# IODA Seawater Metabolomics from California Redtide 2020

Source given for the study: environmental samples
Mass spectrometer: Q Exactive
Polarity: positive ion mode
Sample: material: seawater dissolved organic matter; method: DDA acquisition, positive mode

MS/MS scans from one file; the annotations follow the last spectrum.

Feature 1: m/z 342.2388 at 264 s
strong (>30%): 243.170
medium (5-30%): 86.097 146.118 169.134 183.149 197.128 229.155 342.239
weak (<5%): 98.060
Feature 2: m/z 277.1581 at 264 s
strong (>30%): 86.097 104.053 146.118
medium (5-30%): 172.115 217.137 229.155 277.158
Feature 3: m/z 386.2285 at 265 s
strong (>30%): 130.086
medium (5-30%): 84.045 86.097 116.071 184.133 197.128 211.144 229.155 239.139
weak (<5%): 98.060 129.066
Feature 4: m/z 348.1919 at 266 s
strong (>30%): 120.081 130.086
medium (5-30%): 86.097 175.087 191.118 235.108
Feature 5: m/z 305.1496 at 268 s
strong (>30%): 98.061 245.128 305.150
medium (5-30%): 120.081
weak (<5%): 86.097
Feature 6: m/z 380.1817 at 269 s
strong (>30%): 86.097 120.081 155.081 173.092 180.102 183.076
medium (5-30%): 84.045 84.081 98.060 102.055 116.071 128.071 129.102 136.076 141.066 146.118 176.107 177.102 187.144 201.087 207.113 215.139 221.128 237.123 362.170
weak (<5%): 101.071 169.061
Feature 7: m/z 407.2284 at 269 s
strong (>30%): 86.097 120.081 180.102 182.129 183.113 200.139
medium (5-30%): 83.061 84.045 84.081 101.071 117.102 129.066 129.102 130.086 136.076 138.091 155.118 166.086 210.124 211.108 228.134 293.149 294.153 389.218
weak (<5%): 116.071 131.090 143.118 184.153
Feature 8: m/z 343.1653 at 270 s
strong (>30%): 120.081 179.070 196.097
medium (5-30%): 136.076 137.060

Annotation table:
1 (342.2388): Ion C17H32N3O4+, likely [M+H]+ of C17H31N3O4; structure open. Estimated probability 0.99.
Annotated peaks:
- m/z 342.239 C17H32N3O4+ (precursor)
- m/z 243.170 C12H23N2O3+
- m/z 229.155 C11H21N2O3+
- m/z 197.128 C10H17N2O2+
- m/z 183.149 C10H19N2O+
- m/z 169.134 C9H17N2O+
- m/z 146.118 C7H16NO2+
- m/z 98.060 C5H8NO+
- m/z 86.097 C5H12N+
2 (277.1581): Ion C12H25N2O3S+, likely [M+H]+ of C12H24N2O3S; structure open. Likely class: Carboxylic acids and derivatives.
Annotated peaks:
- m/z 277.158 C12H25N2O3S+ (precursor)
- m/z 229.155 C11H21N2O3+
- m/z 217.137 C10H21N2OS+
- m/z 172.115 C9H18NS+
- m/z 146.118 C7H16NO2+
- m/z 104.053 C4H10NS+
- m/z 86.097 C5H12N+
3 (386.2285): Ion C18H32N3O6+, likely [M+H]+ of C18H31N3O6; structure open.
Annotated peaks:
- m/z 239.139 C12H19N2O3+
- m/z 229.155 C11H21N2O3+
- m/z 211.144 C11H19N2O2+
- m/z 197.128 C10H17N2O2+
- m/z 184.133 C10H18NO2+
- m/z 130.086 C6H12NO2+
- m/z 129.066 C5H9N2O2+
- m/z 116.071 C5H10NO2+
- m/z 98.060 C5H8NO+
- m/z 86.097 C5H12N+
- m/z 84.045 C4H6NO+
4 (348.1919): Ion C18H26N3O4+, likely [M+H]+ of C18H25N3O4; structure open.
Annotated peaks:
- m/z 235.108 C12H15N2O3+
- m/z 191.118 C11H15N2O+
- m/z 175.087 C10H11N2O+
- m/z 130.086 C6H12NO2+
- m/z 120.081 C8H10N+
- m/z 86.097 C5H12N+
5 (305.1496): Ion formula C16H21N2O4+; adduct and structure open. Likely class: Carboxylic acids and derivatives. Estimated probability 1.00.
Structure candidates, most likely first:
- 0.09 CNC(CCC(=O)O)C(=O)NC(Cc1ccccc1)C(=O)OC as [M+H-H2O]+
- 0.09 COC(=O)C(Cc1ccccc1)NC(=O)C1CCCN1C=O as [M+H]+
- 0.06 COC(=O)C(Cc1ccccc1)NC(=O)C1CCC(=O)N1C as [M+H]+ (in silico)
- 0.76 something else
Annotated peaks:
- m/z 305.150 C16H21N2O4+ (precursor)
- m/z 245.128 C14H17N2O2+
- m/z 120.081 C8H10N+
- m/z 98.061 C5H8NO+
- m/z 86.097 C5H12N+
6 (380.1817): Ion C18H26N3O6+, likely [M+H]+ of C18H25N3O6; structure open.
Structure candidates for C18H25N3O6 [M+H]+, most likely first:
- 0.10 COC(=O)C(Cc1ccccc1)NC(=O)C(C)NC(=O)C(N)CCC(=O)O (in silico)
- 0.90 something else
Annotated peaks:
- m/z 237.123 C12H17N2O3+
- m/z 221.128 C12H17N2O2+
- m/z 215.139 C10H19N2O3+
- m/z 207.113 C11H15N2O2+
- m/z 201.087 C8H13N2O4+
- m/z 187.144 C9H19N2O2+
- m/z 183.076 C8H11N2O3+
- m/z 180.102 C10H14NO2+
- m/z 177.102 C10H13N2O+
- m/z 176.107 C11H14NO+
- m/z 173.092 C7H13N2O3+
- m/z 169.061 C7H9N2O3+
- m/z 155.081 C7H11N2O2+
- m/z 146.118 C7H16NO2+
- m/z 141.066 C6H9N2O2+
- m/z 136.076 C8H10NO+
- m/z 129.102 C6H13N2O+
- m/z 128.071 C6H10NO2+
- m/z 120.081 C8H10N+
- m/z 116.071 C5H10NO2+
- m/z 102.055 C4H8NO2+
- m/z 101.071 C4H9N2O+
- m/z 98.060 C5H8NO+
- m/z 86.097 C5H12N+
- m/z 84.081 C5H10N+
- m/z 84.045 C4H6NO+
7 (407.2284): Ion C20H31N4O5+, likely [M+H]+ of C20H30N4O5; structure open. Likely class: Polypeptides. Estimated probability 0.99.
Structure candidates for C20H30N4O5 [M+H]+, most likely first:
- 0.16 COC(=O)C(Cc1ccccc1)NC(=O)C(NC(=O)C(N)CCC(N)=O)C(C)C (in silico)
- 0.84 something else
Annotated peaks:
- m/z 389.218 C20H29N4O4+
- m/z 293.149 C15H21N2O4+
- m/z 228.134 C10H18N3O3+
- m/z 211.108 C10H15N2O3+
- m/z 210.124 C10H16N3O2+
- m/z 200.139 C9H18N3O2+
- m/z 183.113 C9H15N2O2+
- m/z 182.129 C9H16N3O+
- m/z 180.102 C10H14NO2+
- m/z 166.086 C9H12NO2+
- m/z 155.118 C8H15N2O+
- m/z 143.118 C7H15N2O+
- m/z 138.091 C8H12NO+
- m/z 136.076 C8H10NO+
- m/z 130.086 C6H12NO2+
- m/z 129.102 C6H13N2O+
- m/z 129.066 C5H9N2O2+
- m/z 120.081 C8H10N+
- m/z 117.102 C5H13N2O+
- m/z 116.071 C5H10NO2+
- m/z 101.071 C4H9N2O+
- m/z 86.097 C5H12N+
- m/z 84.081 C5H10N+
- m/z 84.045 C4H6NO+
- m/z 83.061 C4H7N2+
8 (343.1653): Ion C19H23N2O4+, likely [M+H]+ of C19H22N2O4; structure open. Likely class: Carboxylic acids and derivatives. Estimated probability 0.98.
Structure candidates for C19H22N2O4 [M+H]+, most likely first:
- 0.19 COC(=O)C(Cc1ccc(O)cc1)NC(=O)C(N)Cc1ccccc1 (in silico)
- 0.81 something else
Annotated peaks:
- m/z 196.097 C10H14NO3+
- m/z 179.070 C10H11O3+
- m/z 137.060 C8H9O2+
- m/z 136.076 C8H10NO+
- m/z 120.081 C8H10N+
